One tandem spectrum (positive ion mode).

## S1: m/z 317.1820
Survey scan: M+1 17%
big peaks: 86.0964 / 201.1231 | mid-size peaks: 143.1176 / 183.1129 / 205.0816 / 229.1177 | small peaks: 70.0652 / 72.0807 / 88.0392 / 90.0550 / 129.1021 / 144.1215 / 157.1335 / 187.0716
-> Ion formula C13H25N4O5+; adduct and structure open. This ion alone may not settle the call. (p = 0.95). Eluted at 157 s. Collision energy 30.
Peak formulas, by exact mass: 229.1177 C10H17N2O4+; 205.0816 C7H13N2O5+; 201.1231 C9H17N2O3+; 187.0716 C7H11N2O4+; 183.1129 C9H15N2O2+; 157.1335 C8H17N2O+; 143.1176 C7H15N2O+; 129.1021 C6H13N2O+; 90.0550 C3H8NO2+; 88.0392 C3H6NO2+; 86.0964 C5H12N+; 72.0807 C4H10N+; 70.0652 C4H8N+

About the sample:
Species: Lacticaseibacillus casei
Acquired on: Thermo Orbitrap Exploris 120
This injection: treatment: hydrogen peroxide oxidative stress; medium: MRS; time: 2 hours; material: bacterial cells; dose: 1.5 mM; method: positive ion mode, reversed phase; genotype: evolved strain
Dataset: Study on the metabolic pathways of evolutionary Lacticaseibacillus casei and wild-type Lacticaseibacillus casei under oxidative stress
